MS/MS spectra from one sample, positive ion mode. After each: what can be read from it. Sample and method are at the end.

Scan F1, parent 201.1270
ion at 67.0546, 1
ion at 81.0700, 1
ion at 83.0492, 1
ion at 91.0541, 2
ion at 93.0699, 1
ion at 105.0699, 1
ion at 115.0543, 1
ion at 117.0699, 6 "C9H9+ (loss of C5H8O)"
ion at 119.0859, 1
ion at 129.0698, 6 "C10H9+ (loss of C4H8O)"
ion at 131.0855, 24 "C10H11+ (loss of C4H6O)"
ion at 141.0697, 6 "C11H9+ (loss of C3H8O)"
ion at 142.0776, 1
ion at 145.0648, 1
ion at 145.1011, 6 "C11H13+ (loss of C3H4O)"
ion at 155.0855, 4 "C12H11+ (loss of C2H6O)"
ion at 157.1012, 58 "C12H13+ (loss of C2H4O)"
ion at 159.0807, 1
ion at 159.1167, 3 "C12H15+ (loss of C2H2O)"
ion at 173.0958, 1
ion at 173.1324, 7 "C13H17+ (loss of CO)"
ion at 183.1168, 14 "C14H15+ (loss of H2O)"
ion at 201.1273, 100 "C14H17O+ (precursor)"
ID: Composition C14H17O+; not identified further. Observed at 5.4 min.

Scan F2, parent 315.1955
ion at 69.0702, 14 "C5H9+"
ion at 71.0858, 15
ion at 79.0544, 22 "C6H7+"
ion at 81.0702, 23 "C6H9+"
ion at 91.0543, 20 "C7H7+"
ion at 93.0699, 21 "C7H9+"
ion at 97.0648, 14 "C6H9O+"
ion at 105.0699, 25 "C8H9+"
ion at 107.0490, 15
ion at 109.0649, 16
ion at 117.0698, 26 "C9H9+"
ion at 119.0854, 19 "C9H11+"
ion at 129.0702, 15 "C10H9+"
ion at 131.0856, 24 "C10H11+"
ion at 133.0650, 16
ion at 133.1015, 15 "C10H13+"
ion at 141.0696, 13 "C11H9+"
ion at 143.0857, 26 "C11H11+"
ion at 145.0650, 12
ion at 145.1012, 28 "C11H13+"
ion at 157.1013, 13 "C12H13+"
ion at 169.1014, 14 "C13H13+"
ion at 181.1007, 14 "C14H13+"
ion at 185.1327, 27 "C14H17+"
ion at 199.1113, 15 "C14H15O+"
ion at 279.1758, 12
ion at 297.1843, 40 "C20H25O2+ (loss of H2O)"
ion at 315.1949, 100 "C20H27O3+ (precursor)"
ID: Level 3: related to the [M+H-H2O]+ ion of PGB1, CCCCCC(O)C=CC1=C(CCCCCCC(=O)O)C(=O)CC1, with -H4 (-4.0313 Da). Ion formula C20H27O3+. The scaffold is a hypothesis. Observed at 5.5 min.

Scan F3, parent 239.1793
ion at 55.0549, 3 "C4H7+"
ion at 57.0704, 9 "C4H9+"
ion at 67.0545, 6 "C5H7+"
ion at 69.0702, 2 "C5H9+"
ion at 79.0546, 3 "C6H7+"
ion at 81.0701, 7 "C6H9+"
ion at 91.0541, 5 "C7H7+"
ion at 95.0857, 6 "C7H11+"
ion at 105.0696, 3 "C8H9+"
ion at 109.1011, 5 "C8H13+"
ion at 117.0697, 6 "C9H9+"
ion at 119.0855, 7 "C9H11+"
ion at 129.0699, 8 "C10H9+"
ion at 131.0858, 4 "C10H11+"
ion at 141.0698, 16 "C11H9+ (loss of C7H14)"
ion at 143.0855, 5 "C11H11+ (loss of C7H12)"
ion at 145.1012, 4 "C11H13+ (loss of C7H10)"
ion at 155.0858, 12 "C12H11+ (loss of C6H12)"
ion at 157.1013, 7 "C12H13+ (loss of C6H10)"
ion at 159.1165, 4 "C12H15+ (loss of C6H8)"
ion at 167.0847, 2 "C13H11+ (loss of C5H12)"
ion at 169.1012, 27 "C13H13+ (loss of C5H10)"
ion at 171.1163, 7 "C13H15+ (loss of C5H8)"
ion at 183.1172, 24 "C14H15+ (loss of C4H8)"
ion at 197.1323, 19 "C15H17+ (loss of C3H6)"
ion at 211.1483, 7 "C16H19+ (loss of C2H4)"
ion at 221.1330, 4
ion at 239.1794, 100 "C18H23+ (precursor)"
ID: Composition C18H23+; not identified further. Observed at 5.6 min.

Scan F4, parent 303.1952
ion at 57.0704, 17 "C4H9+"
ion at 67.0546, 15 "C5H7+"
ion at 71.0859, 14 "C5H11+"
ion at 79.0544, 17 "C6H7+"
ion at 81.0700, 29 "C6H9+"
ion at 83.0492, 14 "C5H7O+"
ion at 91.0542, 19 "C7H7+"
ion at 93.0699, 25 "C7H9+"
ion at 95.0855, 35 "C7H11+"
ion at 97.0648, 40 "C6H9O+"
ion at 105.0700, 21 "C8H9+"
ion at 107.0856, 20 "C8H11+"
ion at 109.0647, 12 "C7H9O+"
ion at 119.0856, 22 "C9H11+"
ion at 125.0598, 14 "C7H9O2+"
ion at 131.0856, 21 "C10H11+"
ion at 133.1011, 17 "C10H13+"
ion at 135.0805, 22 "C9H11O+"
ion at 137.0597, 100 "C8H9O2+"
ion at 145.1012, 18 "C11H13+"
ion at 147.1169, 13 "C11H15+"
ion at 157.1013, 14 "C12H13+"
ion at 159.1168, 16 "C12H15+"
ion at 161.1325, 29 "C12H17+"
ion at 171.1169, 16 "C13H15+"
ion at 173.1324, 20 "C13H17+"
ion at 285.1846, 13 "C19H25O2+ (loss of H2O)"
ion at 303.1953, 97 "C19H27O3+ (precursor)"
ID: Likely formula C19H26O3 ([M+H]+, ion C19H27O3+). Class: Steroids and steroid derivatives. Observed at 5.5 min.

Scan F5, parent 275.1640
ion at 57.0340, 10 "C3H5O+"
ion at 81.0700, 12 "C6H9+"
ion at 91.0541, 18 "C7H7+"
ion at 93.0698, 16 "C7H9+"
ion at 95.0857, 10 "C7H11+"
ion at 105.0700, 16 "C8H9+"
ion at 109.0648, 32 "C7H9O+"
ion at 111.0804, 11 "C7H11O+"
ion at 117.0698, 14 "C9H9+"
ion at 119.0856, 15 "C9H11+"
ion at 129.0697, 12 "C10H9+"
ion at 131.0856, 23 "C10H11+"
ion at 133.1011, 15 "C10H13+"
ion at 135.0804, 16 "C9H11O+"
ion at 143.0856, 13 "C11H11+"
ion at 145.1013, 15 "C11H13+"
ion at 147.0804, 12 "C10H11O+"
ion at 147.1168, 10 "C11H15+"
ion at 157.1012, 17 "C12H13+"
ion at 159.1171, 13 "C12H15+"
ion at 161.0964, 17 "C11H13O+"
ion at 173.0958, 10 "C12H13O+"
ion at 173.1325, 11 "C13H17+"
ion at 183.1167, 13 "C14H15+ (loss of C3H8O3)"
ion at 201.1272, 18 "C14H17O+ (loss of C3H6O2)"
ion at 221.1172, 32 "C13H17O3+ (loss of C4H6)"
ion at 257.1898, 17
ion at 275.1649, 100 "C17H23O3+ (precursor)"
ID: Composition C17H23O3+; not identified further. Observed at 5.5 min.

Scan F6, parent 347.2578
ion at 67.0545, 8 "C5H7+"
ion at 69.0701, 8 "C5H9+"
ion at 79.0542, 8 "C6H7+"
ion at 81.0700, 16 "C6H9+"
ion at 83.0491, 5 "C5H7O+"
ion at 91.0543, 15 "C7H7+"
ion at 93.0696, 11 "C7H9+"
ion at 95.0856, 14 "C7H11+"
ion at 97.0645, 6 "C6H9O+"
ion at 105.0697, 9 "C8H9+"
ion at 107.0852, 8 "C8H11+"
ion at 109.1013, 5 "C8H13+"
ion at 117.0695, 7 "C9H9+"
ion at 119.0858, 15 "C9H11+"
ion at 121.1008, 5 "C9H13+"
ion at 131.0851, 7 "C10H11+"
ion at 133.1008, 9 "C10H13+"
ion at 135.0805, 52 "C9H11O+"
ion at 135.1166, 6 "C10H15+"
ion at 145.1010, 5 "C11H13+"
ion at 147.1167, 13 "C11H15+"
ion at 149.0955, 7 "C10H13O+"
ion at 157.1009, 4 "C12H13+"
ion at 159.1166, 9 "C12H15+"
ion at 177.1273, 73 "C12H17O+"
ion at 185.1319, 6 "C14H17+"
ion at 329.2472, 18 "C22H33O2+ (loss of H2O)"
ion at 347.2569, 100 "C22H35O3+ (precursor)"
ID: Composition C22H35O3+; not identified further. Observed at 5.7 min.

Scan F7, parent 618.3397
ion at 69.0702, 6 "C5H9+"
ion at 71.0859, 6 "C5H11+"
ion at 81.0703, 9 "C6H9+"
ion at 88.0393, 8 "C3H6NO2+"
ion at 93.0697, 5 "C7H9+"
ion at 95.0856, 9 "C7H11+"
ion at 98.9841, 11 "H4O4P+"
ion at 99.0804, 5 "C6H11O+"
ion at 105.0700, 5 "C8H9+"
ion at 106.0498, 7 "C3H8NO3+"
ion at 107.0857, 7 "C8H11+"
ion at 109.1013, 8 "C8H13+"
ion at 119.0855, 15 "C9H11+"
ion at 121.1013, 8 "C9H13+"
ion at 123.0804, 8 "C8H11O+"
ion at 133.1009, 14 "C10H13+"
ion at 145.1017, 5 "C11H13+"
ion at 147.1169, 10 "C11H15+"
ion at 161.1327, 5 "C12H17+"
ion at 173.0209, 9 "C3H10O6P+"
ion at 175.1484, 17 "C13H19+"
ion at 177.1270, 6 "C12H17O+"
ion at 179.1429, 35 "C12H19O+"
ion at 317.2478, 10 "C21H33O2+"
ion at 359.2946, 28 "C24H39O2+"
ion at 377.3064, 14 "C24H41O3+"
ion at 415.3205, 9 "C27H43O3+"
ion at 433.3311, 100 "C27H45O4+"
ID: phosphatidylserine; PS 24:3; C30H52NO10P; [M+H]+. Only the total of carbons and double bonds is known. Observed at 5.8 min.

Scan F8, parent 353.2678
ion at 67.0546, 23 "C5H7+"
ion at 79.0545, 17 "C6H7+"
ion at 81.0700, 32 "C6H9+"
ion at 91.0542, 9 "C7H7+"
ion at 93.0699, 25 "C7H9+"
ion at 95.0855, 28 "C7H11+"
ion at 105.0700, 11 "C8H9+"
ion at 107.0856, 19 "C8H11+"
ion at 109.1012, 16 "C8H13+"
ion at 117.0695, 8 "C9H9+"
ion at 119.0854, 10 "C9H11+"
ion at 121.1010, 22 "C9H13+"
ion at 123.1167, 9 "C9H15+"
ion at 131.0859, 15 "C10H11+"
ion at 133.1011, 10 "C10H13+"
ion at 135.1169, 25 "C10H15+"
ion at 145.1013, 8 "C11H13+"
ion at 147.1169, 10 "C11H15+"
ion at 149.1323, 15 "C11H17+"
ion at 159.1167, 9 "C12H15+"
ion at 161.1324, 8 "C12H17+"
ion at 163.1484, 9 "C12H19+"
ion at 173.1322, 10 "C13H17+"
ion at 243.2108, 15 "C18H27+"
ion at 261.2210, 26 "C18H29O+ (loss of C3H8O3)"
ion at 299.2012, 18
ion at 317.2097, 9
ion at 353.2664, 100 "C21H37O4+ (precursor)"
ID: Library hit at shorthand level: MG 18:3 | C21H36O4 | [M+H]+. Double-bond position and branching are not determined. Compound class: monoacylglycerol. Observed at 5.6 min.

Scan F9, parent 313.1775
ion at 55.0547, 12 "C4H7+"
ion at 57.0704, 17 "C4H9+"
ion at 67.0546, 15 "C5H7+"
ion at 69.0702, 13 "C5H9+"
ion at 79.0543, 12 "C6H7+"
ion at 81.0700, 17 "C6H9+"
ion at 83.0856, 12 "C6H11+"
ion at 91.0542, 15 "C7H7+"
ion at 93.0698, 13 "C7H9+"
ion at 95.0856, 26 "C7H11+"
ion at 105.0701, 12 "C8H9+"
ion at 117.0697, 12 "C9H9+"
ion at 119.0853, 13 "C9H11+"
ion at 129.0698, 23 "C10H9+"
ion at 131.0856, 19 "C10H11+"
ion at 143.0854, 23 "C11H11+"
ion at 145.1012, 19 "C11H13+"
ion at 155.0859, 11 "C12H11+"
ion at 157.1010, 19 "C12H13+"
ion at 169.1014, 17 "C13H13+"
ion at 171.1169, 26 "C13H15+"
ion at 183.1168, 13 "C14H15+"
ion at 185.1326, 15 "C14H17+"
ion at 197.1325, 16 "C15H17+"
ion at 263.1796, 12
ion at 281.1903, 14
ion at 295.1673, 36 "C18H24NaO2+ (loss of H2O)"
ion at 313.1778, 100 "C18H26NaO3+ (precursor)"
ID: Composition C18H26NaO3+; not identified further. Another ion of the same compound would help confirm this. Observed at 5.7 min.

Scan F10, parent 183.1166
ion at 55.0183, 1
ion at 55.0546, 2
ion at 57.0703, 3
ion at 67.0546, 7 "C5H7+"
ion at 71.0859, 1
ion at 81.0699, 1
ion at 91.0541, 4 "C7H7+ (loss of C7H8)"
ion at 95.0490, 1
ion at 95.0854, 2
ion at 105.0335, 29
ion at 105.0698, 2
ion at 113.9637, 1
ion at 115.0541, 3 "C9H7+ (loss of C5H8)"
ion at 117.0698, 11 "C9H9+ (loss of C5H6)"
ion at 119.0855, 2
ion at 129.0697, 7 "C10H9+ (loss of C4H6)"
ion at 137.0964, 1
ion at 141.0698, 77 "C11H9+ (loss of C3H6)"
ion at 142.0773, 2
ion at 153.0703, 1
ion at 154.0775, 1
ion at 155.0855, 20 "C12H11+ (loss of C2H4)"
ion at 165.0913, 1
ion at 168.0933, 6
ion at 181.1013, 1
ion at 183.1168, 100 "C14H15+ (precursor)"
ID: Composition C14H15+; not identified further. Observed at 5.4 min.

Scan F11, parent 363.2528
ion at 67.0546, 46
ion at 69.0702, 58
ion at 79.0544, 45 "C6H7+"
ion at 81.0337, 39
ion at 81.0701, 54 "C6H9+"
ion at 91.0541, 36 "C7H7+"
ion at 93.0700, 67 "C7H9+"
ion at 95.0491, 40 "C6H7O+"
ion at 95.0855, 44 "C7H11+"
ion at 105.0698, 43 "C8H9+"
ion at 107.0492, 45 "C7H7O+"
ion at 107.0856, 51 "C8H11+"
ion at 117.0699, 34 "C9H9+"
ion at 119.0857, 24 "C9H11+"
ion at 121.1012, 26 "C9H13+"
ion at 129.0700, 26 "C10H9+"
ion at 131.0853, 49 "C10H11+"
ion at 133.0650, 27 "C9H9O+"
ion at 133.1012, 34 "C10H13+"
ion at 145.1008, 21 "C11H13+"
ion at 147.1168, 33 "C11H15+"
ion at 149.0961, 45 "C10H13O+"
ion at 151.1117, 77 "C10H15O+"
ion at 171.1168, 31 "C13H15+"
ion at 189.1273, 22
ion at 235.1327, 22 "C14H19O3+"
ion at 345.2425, 76 "C22H33O3+ (loss of H2O)"
ion at 363.2534, 100 "C22H35O4+ (precursor)"
ID: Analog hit: FA 18:4+1O | CCC=CCC1C(=O)C=CC1CCCCCCCC(=O)O | [M+H-H2O]+ | delta +88.0524 | +C4H8O2. Ion formula C22H35O4+. The link is tentative. Observed at 5.7 min.

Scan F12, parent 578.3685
ion at 58.0655, 2
ion at 59.0734, 3
ion at 60.0812, 5 "C3H10N+"
ion at 73.0287, 5 "C3H5O2+"
ion at 86.0964, 5 "C5H12N+"
ion at 91.0545, 1
ion at 104.1070, 100 "C5H14NO+"
ion at 105.0698, 1
ion at 119.0861, 1
ion at 132.1018, 18 "C6H14NO2+"
ion at 149.9046, 1
ion at 202.0211, 1
ion at 414.9475, 1
ion at 560.3599, 8 "C32H50NO7+ (loss of H2O)"
ion at 578.3685, 14 "C32H52NO8+ (precursor)"
ID: Tentative composition C32H52NO8+. Observed at 5.6 min.

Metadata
Source given for the study: environmental samples
Instrument: Q Exactive
Method: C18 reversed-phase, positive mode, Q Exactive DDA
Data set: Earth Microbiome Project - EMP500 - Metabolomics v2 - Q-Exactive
